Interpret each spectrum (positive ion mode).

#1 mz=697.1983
391.106 = 1000 = C12H23O14+
392.108 = 114
361.061 = 103
389.125 = 98
333.063 = 75 = C9H17O13+
393.119 = 52
695.473 = 49
390.126 = 47
538.265 = 46
344.051 = 42
Annotation: Ion C31H37O18+, likely [M+H]+ of C31H36O18; structure open. Elutes at 227 s.
Candidates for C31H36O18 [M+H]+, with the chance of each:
  COc1cc(-c2oc3c(OC)c(O)c(OC)c(OC)c3c(=O)c2OC2OC(COC(=O)CC(C)(O)CC(=O)O)C(O)C(O)C2O)ccc1O: 0.26
  something else: 0.74

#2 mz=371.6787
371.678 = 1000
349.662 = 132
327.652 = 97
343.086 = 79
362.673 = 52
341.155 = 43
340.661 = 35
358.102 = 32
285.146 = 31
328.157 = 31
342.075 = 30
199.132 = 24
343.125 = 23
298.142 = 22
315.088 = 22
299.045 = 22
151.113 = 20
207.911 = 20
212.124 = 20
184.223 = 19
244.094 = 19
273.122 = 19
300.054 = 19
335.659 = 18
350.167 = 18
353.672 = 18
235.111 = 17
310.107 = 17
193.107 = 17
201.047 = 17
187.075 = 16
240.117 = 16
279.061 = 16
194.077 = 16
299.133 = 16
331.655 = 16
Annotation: No confident match or formula. Elutes at 267 s.

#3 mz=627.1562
303.050 = 1000 = C15H11O7+
304.054 = 155
465.107 = 121
607.169 = 112
463.120 = 77 = C22H23O11+ (C5H8O6 lost)
355.078 = 63 = C19H15O7+
302.988 = 53
343.087 = 52 = C11H19O12+
625.182 = 44
328.091 = 40
Annotation: The ion is C27H31O17+. Elutes at 122 s.
Candidates, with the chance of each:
  q-Gal-glu, O=c1c(OC2OC(CO)C(O)C(O)C2O)c(-c2ccc(O)c(O)c2)oc2cc(OC3OC(CO)C(O)C(O)C3O)cc(O)c12 as [M+H]+: 0.06
  Delphinidin 3,5-diglucoside, OCC1OC(Oc2cc3c(OC4OC(CO)C(O)C(O)C4O)cc(O)cc3[o+]c2-c2cc(O)c(O)c(O)c2)C(O)C(O)C1O as [M]+: 0.04
  something else: 0.90

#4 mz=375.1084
343.082 = 1000 = C18H15O7+ (CH4O lost)
373.130 = 895
375.109 = 422 = C19H19O8+ precursor
344.086 = 166
358.105 = 159
183.027 = 94 = C8H7O5+ (C11H12O3 lost)
300.063 = 65
314.079 = 62
325.072 = 57 = C18H13O6+ (CH6O2 lost)
360.085 = 57
328.058 = 55
211.023 = 52 = C9H7O6+ (C10H12O2 lost)
271.059 = 49 = C15H11O5+ (C4H8O3 lost)
297.075 = 46 = C17H13O5+ (C2H6O3 lost)
Annotation: Ion C19H19O8+, likely [M+H]+ of C19H18O8; structure open. Likely class: Flavonoids. Elutes at 340 s.

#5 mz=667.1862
361.092 = 1000 = C18H17O8+
362.100 = 197
328.060 = 138
346.068 = 76
177.052 = 70 = C10H9O3+
272.068 = 68
667.182 = 64 = C30H35O17+ precursor
207.070 = 60
150.098 = 55
646.256 = 50
265.077 = 48
353.113 = 46 = C24H17O3+
665.202 = 44
241.123 = 43 = C16H17O2+
615.225 = 42
Annotation: The ion is C30H35O17+. Elutes at 210 s.

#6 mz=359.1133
359.111 = 1000 = C19H19O7+ precursor
344.087 = 414
329.062 = 183 = C17H13O7+ (C2H6 lost)
236.019 = 105
343.081 = 76 = C18H15O7+ (CH4 lost)
256.130 = 70
329.033 = 64
330.065 = 64
301.073 = 51
308.124 = 51
147.045 = 47 = C9H7O2+
153.097 = 46
146.979 = 44
163.072 = 44
298.082 = 44
171.079 = 39 = C12H11O+ (C7H8O6 lost)
295.010 = 39
302.089 = 39
316.232 = 39
159.082 = 37
135.116 = 36
161.089 = 34
285.162 = 34
296.160 = 34
262.026 = 32
315.084 = 32 = C17H15O6+ (C2H4O lost)
196.118 = 31
198.006 = 31
297.088 = 31
307.185 = 31
312.147 = 31
315.047 = 31 = C16H11O7+ (C3H8 lost)
203.067 = 29
208.210 = 29
328.055 = 29
167.065 = 27
Annotation: Ion C19H19O7+, likely [M+H]+ of C19H18O7; structure open. Likely class: Flavonoids. Elutes at 213 s.

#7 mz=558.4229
541.394 = 1000 = C27H57O10+ (NH3 lost)
558.420 = 873 = C27H60NO10+ precursor
117.088 = 775
175.131 = 453 = C9H19O3+
233.174 = 450 = C12H25O4+
542.403 = 401
291.217 = 228 = C15H31O5+
234.190 = 125
469.325 = 122
135.098 = 106
527.232 = 106
325.011 = 103
411.105 = 103
336.921 = 97
519.622 = 94
411.131 = 91
407.301 = 88
161.086 = 85
193.159 = 85 = C13H21O+
347.952 = 82
370.063 = 82
429.044 = 82
464.071 = 82
483.104 = 82
118.090 = 79
176.137 = 79
309.163 = 79
291.009 = 76
509.220 = 73
115.076 = 67 = C6H11O2+
367.267 = 64 = C18H39O7+ (C9H21NO3 lost)
445.263 = 64
483.316 = 61
350.061 = 58
555.265 = 58
209.124 = 55
Annotation: The ion is C27H60NO10+. Another ion of the same compound would help confirm this. Elutes at 321 s.

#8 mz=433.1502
433.150 = 1000 = C22H25O9+ precursor
403.103 = 383 = C20H19O9+ (C2H6 lost)
404.108 = 90
418.132 = 57
329.102 = 41 = C18H17O6+ (C4H8O3 lost)
385.093 = 36 = C20H17O8+ (C2H8O lost)
317.051 = 29
388.080 = 26
283.063 = 25
315.055 = 25
331.073 = 25
346.068 = 25
278.192 = 25
345.058 = 24 = C17H13O8+ (C5H12O lost)
289.072 = 24 = C15H13O6+ (C7H12O3 lost)
257.049 = 22
307.114 = 22 = C16H19O6+ (C6H6O3 lost)
357.099 = 22
417.121 = 22 = C21H21O9+ (CH4 lost)
403.047 = 21
241.040 = 20
403.966 = 20
405.190 = 20
414.303 = 20
162.064 = 20
322.971 = 20
387.714 = 18
173.019 = 17
335.061 = 17
353.043 = 17
286.083 = 17
360.087 = 17
361.102 = 16
Annotation: Ion C22H25O9+, likely [M+H]+ of C22H24O9; structure open. Likely class: Flavonoids. Elutes at 333 s.
Candidates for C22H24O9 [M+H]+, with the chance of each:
  Agecorynin C, COc1cc(OC)c(-c2cc(=O)c3c(OC)c(OC)c(OC)c(OC)c3o2)cc1OC: 0.12
  something else: 0.88

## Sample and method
Organism or sample type: Citrus sinensis
Instrument: maXis 4G
Extract: ethanol (100%)
Material: leaf
Data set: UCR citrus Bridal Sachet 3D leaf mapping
